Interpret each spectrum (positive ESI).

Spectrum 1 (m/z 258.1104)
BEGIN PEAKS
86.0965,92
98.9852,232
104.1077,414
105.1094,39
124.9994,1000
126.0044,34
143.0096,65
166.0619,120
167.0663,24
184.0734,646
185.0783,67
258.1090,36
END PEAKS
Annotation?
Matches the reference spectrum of Glycero-3-phosphocholine. Formula C8H20NO6P, ion [M+H]+, structure C[N+](C)(C)CCOP(=O)([O-])OCC(O)CO. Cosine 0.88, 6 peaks. tR 0.3 min.

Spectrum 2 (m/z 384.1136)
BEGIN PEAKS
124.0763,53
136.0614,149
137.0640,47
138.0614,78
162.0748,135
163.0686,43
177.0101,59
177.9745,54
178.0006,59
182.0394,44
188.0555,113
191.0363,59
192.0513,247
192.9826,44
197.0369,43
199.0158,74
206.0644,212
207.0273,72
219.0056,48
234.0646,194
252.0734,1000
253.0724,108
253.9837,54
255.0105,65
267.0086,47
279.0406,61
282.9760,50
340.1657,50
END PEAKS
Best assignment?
Formula C14H17N5O8, ion [M+H]+. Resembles S-N6-succinyladenosine (O=C(O)CC(Nc1ncnc2c1ncn2C1OC(CO)C(O)C1O)C(=O)O) but not peak for peak; possibly an isomer. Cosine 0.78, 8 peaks. tR 0.7 min.

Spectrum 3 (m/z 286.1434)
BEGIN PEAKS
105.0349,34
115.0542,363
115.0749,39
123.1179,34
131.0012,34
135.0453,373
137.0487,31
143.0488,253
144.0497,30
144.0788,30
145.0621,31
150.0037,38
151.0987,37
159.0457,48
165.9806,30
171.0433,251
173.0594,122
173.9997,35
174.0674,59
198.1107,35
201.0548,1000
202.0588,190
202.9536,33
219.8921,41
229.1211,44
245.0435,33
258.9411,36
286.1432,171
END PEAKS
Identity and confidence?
Ion formula C17H20NO3+; adduct and structure open. tR 5.5 min.

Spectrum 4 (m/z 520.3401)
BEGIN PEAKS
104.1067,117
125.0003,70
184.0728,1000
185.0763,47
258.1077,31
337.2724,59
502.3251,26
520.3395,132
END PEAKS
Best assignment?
LPC 18:2, C26H50NO7P, [M+H]+; lysophosphatidylcholine by its class-specific fragments. tR 6.3 min.

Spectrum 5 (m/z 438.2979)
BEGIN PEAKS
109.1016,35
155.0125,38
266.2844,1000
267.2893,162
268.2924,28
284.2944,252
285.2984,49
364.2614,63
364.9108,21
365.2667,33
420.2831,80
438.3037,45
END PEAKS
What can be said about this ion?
Assigned ions: 364.2614 C18H39NO4P+, 284.2944 C18H38NO+, 266.2844 C18H36N+. Likely formula C21H44NO6P ([M+H]+, ion C21H45NO6P+). tR 6.7 min.

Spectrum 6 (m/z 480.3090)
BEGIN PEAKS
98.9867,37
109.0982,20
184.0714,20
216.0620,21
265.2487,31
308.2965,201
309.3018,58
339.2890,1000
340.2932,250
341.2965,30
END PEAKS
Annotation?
Lipid: LPE 18:1 (C23H46NO7P, [M+H]+). The chain is known only by its carbons and double bonds. tR 6.7 min.

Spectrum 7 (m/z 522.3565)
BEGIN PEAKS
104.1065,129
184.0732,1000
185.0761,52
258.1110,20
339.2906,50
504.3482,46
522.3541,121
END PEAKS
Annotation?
Fragment formulas: 184.0732 C5H15NO4P+, 104.1065 C5H14NO+. lysophosphatidylcholine; LPC 18:1; C26H52NO7P; [M+H]+. tR 6.7 min.

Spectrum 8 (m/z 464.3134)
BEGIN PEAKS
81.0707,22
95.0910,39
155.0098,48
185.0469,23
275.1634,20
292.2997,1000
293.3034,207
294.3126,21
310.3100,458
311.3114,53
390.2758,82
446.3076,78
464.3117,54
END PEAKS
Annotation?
Likely formula C23H46NO6P ([M+H]+, ion C23H47NO6P+). Likely class: Glycerophospholipids. tR 6.8 min.
Ranked candidates for C23H46NO6P [M+H]+: CCCCCC=CCC=CCCCCCCCCNCCOP(=O)(O)OCC(O)CO (in silico), p=0.14; other, p=0.86

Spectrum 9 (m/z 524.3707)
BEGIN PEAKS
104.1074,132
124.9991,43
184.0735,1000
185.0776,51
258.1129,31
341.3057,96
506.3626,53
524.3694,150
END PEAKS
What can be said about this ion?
Fragments: 341.3057 C21H41O3+, 184.0735 C5H15NO4P+, 104.1074 C5H14NO+. Fragments are those of a lysophosphatidylcholine. Mass fits LPC 18:0, C26H54NO7P, as [M+H]+. The spectrum gives chain length, not branching or attachment site. tR 7.1 min.

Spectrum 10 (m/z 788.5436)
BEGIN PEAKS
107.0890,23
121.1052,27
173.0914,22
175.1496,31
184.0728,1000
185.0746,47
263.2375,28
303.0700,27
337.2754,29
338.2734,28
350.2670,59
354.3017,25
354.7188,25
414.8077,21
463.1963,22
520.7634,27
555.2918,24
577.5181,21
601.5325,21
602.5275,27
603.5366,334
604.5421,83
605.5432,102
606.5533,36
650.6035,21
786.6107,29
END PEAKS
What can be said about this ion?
[M+H]+ of PS 36:2, C42H78NO10P (rule-based lipid annotation). tR 7.5 min.

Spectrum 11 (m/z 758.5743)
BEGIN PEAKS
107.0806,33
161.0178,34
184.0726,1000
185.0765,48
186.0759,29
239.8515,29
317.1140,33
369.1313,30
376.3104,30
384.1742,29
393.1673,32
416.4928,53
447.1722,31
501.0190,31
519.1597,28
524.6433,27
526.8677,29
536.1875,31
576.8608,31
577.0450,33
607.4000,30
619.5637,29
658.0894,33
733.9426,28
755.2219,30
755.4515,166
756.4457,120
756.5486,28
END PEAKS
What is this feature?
[M+H]+ of PC 34:2, C42H80NO8P (rule-based lipid annotation). tR 7.5 min.

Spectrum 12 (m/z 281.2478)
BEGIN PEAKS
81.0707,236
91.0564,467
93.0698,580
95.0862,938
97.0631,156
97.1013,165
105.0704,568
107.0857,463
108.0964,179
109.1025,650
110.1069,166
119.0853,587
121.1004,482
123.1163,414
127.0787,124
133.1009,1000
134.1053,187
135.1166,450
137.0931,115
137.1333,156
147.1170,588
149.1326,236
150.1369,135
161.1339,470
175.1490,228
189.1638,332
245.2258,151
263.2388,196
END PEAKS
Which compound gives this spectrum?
Assigned ions: 147.1170 C11H15+, 133.1009 C10H13+, 119.0853 C9H11+, 95.0862 C7H11+. Ion formula C18H33O2+; adduct and structure open. tR 8.1 min.

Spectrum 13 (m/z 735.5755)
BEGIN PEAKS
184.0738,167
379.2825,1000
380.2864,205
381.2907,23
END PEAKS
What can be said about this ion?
Ion formula C42H80NaO8+; adduct and structure open. Likely class: Glycerolipids. tR 8.1 min.

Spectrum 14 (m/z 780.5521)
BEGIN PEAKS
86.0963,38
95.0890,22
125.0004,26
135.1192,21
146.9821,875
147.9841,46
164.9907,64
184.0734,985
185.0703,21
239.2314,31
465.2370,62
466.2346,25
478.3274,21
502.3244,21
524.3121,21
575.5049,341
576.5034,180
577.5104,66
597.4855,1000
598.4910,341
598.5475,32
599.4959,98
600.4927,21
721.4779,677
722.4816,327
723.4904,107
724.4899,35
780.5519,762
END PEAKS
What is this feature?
Ion formula C42H80NNaO8P+; adduct and structure open. Likely class: Glycerophospholipids. tR 8.5 min.

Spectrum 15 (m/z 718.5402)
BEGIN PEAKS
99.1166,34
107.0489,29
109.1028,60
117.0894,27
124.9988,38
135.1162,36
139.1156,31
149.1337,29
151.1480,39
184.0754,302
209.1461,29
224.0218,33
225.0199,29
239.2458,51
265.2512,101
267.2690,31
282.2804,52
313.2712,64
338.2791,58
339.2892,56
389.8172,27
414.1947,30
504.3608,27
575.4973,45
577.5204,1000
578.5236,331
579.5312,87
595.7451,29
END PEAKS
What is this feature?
Ion formula C39H77NO8P+; adduct and structure open. tR 8.8 min.

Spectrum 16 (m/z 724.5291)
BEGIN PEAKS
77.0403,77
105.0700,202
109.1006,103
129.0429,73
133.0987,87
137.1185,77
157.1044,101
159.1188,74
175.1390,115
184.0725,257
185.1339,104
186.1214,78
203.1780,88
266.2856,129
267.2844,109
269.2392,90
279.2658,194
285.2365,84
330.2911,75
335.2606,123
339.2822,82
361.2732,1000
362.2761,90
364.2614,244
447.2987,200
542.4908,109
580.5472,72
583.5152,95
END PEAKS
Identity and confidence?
Assigned ions: 364.2614 C18H39NO4P+, 361.2732 C23H37O3+, 184.0725 C5H15NO4P+. Ion formula C41H75NO7P+; adduct and structure open. tR 9.2 min.

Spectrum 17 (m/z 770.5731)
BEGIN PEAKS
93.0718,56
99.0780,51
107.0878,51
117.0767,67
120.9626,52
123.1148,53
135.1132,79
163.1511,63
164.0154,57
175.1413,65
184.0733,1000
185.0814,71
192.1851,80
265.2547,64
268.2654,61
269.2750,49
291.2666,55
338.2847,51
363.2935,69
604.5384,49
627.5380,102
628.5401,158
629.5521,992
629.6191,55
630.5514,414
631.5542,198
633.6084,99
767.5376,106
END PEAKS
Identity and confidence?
Fragment formulas: 629.5521 C41H73O4+, 628.5401 C37H75NO4P+, 185.0814 C9H13O4+, 184.0733 C5H15NO4P+. Ion formula C43H81NO8P+; adduct and structure open. tR 9.6 min.

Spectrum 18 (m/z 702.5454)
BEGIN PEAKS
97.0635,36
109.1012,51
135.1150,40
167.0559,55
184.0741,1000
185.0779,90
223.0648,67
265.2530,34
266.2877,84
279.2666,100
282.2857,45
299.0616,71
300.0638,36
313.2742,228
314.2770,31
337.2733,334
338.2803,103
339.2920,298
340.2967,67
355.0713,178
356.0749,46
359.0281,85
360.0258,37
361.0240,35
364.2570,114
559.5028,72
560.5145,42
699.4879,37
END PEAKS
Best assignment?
Ion formula C39H77NO7P+; adduct and structure open. Likely class: Glycerophospholipids. tR 9.7 min.

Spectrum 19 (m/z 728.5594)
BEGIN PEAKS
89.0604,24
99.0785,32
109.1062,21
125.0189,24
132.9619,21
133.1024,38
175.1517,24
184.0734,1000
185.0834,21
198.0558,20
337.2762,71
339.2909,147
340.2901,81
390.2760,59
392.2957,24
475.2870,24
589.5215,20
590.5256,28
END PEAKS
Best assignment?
Fragments: 390.2760 C20H41NO4P+, 339.2909 C21H39O3+, 184.0734 C5H15NO4P+. Ion formula C41H79NO7P+; adduct and structure open. Likely class: Glycerophospholipids. tR 9.7 min.

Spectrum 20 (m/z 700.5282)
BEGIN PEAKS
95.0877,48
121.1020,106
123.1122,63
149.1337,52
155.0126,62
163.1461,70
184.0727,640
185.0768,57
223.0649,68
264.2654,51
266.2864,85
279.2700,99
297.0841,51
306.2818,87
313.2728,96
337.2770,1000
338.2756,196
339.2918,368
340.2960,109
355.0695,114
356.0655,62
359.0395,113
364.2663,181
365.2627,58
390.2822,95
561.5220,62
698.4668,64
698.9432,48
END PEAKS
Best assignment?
Likely formula C39H74NO7P ([M+H]+, ion C39H75NO7P+). tR 9.7 min.

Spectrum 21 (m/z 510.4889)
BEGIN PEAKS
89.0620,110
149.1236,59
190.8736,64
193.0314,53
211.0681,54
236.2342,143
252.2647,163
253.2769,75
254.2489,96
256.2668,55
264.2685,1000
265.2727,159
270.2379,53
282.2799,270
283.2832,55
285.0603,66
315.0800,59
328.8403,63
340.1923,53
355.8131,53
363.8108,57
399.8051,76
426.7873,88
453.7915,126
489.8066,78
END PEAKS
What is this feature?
Fragments: 282.2799 C18H36NO+, 264.2685 C18H34N+. ceramide; Cer 18:1;O2/14:0; C32H63NO3; [M+H]+. tR 10.2 min.

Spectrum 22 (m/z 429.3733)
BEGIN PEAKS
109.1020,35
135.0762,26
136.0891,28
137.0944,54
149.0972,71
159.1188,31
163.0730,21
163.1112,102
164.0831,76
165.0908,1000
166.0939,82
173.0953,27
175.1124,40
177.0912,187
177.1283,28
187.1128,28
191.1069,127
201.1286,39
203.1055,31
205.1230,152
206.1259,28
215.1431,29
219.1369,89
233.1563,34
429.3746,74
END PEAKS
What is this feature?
Ion formula C29H49O2+; adduct and structure open. tR 10.6 min.
Ranked candidates for C29H48O2 [M+H]+: Cc1c(C)c2c(c(C)c1O)CCC(C)(C=CCC(C)CCCC(C)CCCC(C)C)O2, p=0.26; other, p=0.74

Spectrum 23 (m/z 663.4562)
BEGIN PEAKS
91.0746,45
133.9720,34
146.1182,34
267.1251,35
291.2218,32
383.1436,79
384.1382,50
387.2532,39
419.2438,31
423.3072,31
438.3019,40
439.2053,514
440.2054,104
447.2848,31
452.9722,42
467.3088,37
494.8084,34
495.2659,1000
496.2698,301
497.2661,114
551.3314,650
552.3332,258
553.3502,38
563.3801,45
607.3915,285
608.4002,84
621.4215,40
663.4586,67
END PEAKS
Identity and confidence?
Main product ions: 607.3915 C38H56O4P+, 495.2659 C30H40O4P+. Tris(2,4-di-tert-butylphenyl)phosphate, C42H63O4P, [M+H]+, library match (level 2). SMILES CC(C)(C)c1ccc(OP(=O)(Oc2ccc(C(C)(C)C)cc2C(C)(C)C)Oc2ccc(C(C)(C)C)cc2C(C)(C)C)c(C(C)(C)C)c1. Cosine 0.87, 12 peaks. tR 11.2 min.

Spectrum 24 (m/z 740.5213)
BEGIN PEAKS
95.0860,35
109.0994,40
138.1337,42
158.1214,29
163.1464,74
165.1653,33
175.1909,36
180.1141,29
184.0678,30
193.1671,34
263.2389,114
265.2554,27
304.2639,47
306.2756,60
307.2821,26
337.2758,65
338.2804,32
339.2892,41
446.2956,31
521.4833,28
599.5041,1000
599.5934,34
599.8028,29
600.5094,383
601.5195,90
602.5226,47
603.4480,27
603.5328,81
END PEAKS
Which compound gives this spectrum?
Assigned ions: 601.5195 C39H69O4+, 599.5041 C39H67O4+. PE 36:4, C41H74NO8P, [M+H]+; phosphatidylethanolamine by its class-specific fragments. tR 12.1 min.

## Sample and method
Organism: Homo sapiens
Acquired on: maXis
Extract: methanol-water (4:1)
Material: breast milk
Method: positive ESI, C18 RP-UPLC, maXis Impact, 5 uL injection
Clinical group: healthy
Tags: breast milk, GNPS, SEED CMI
Repository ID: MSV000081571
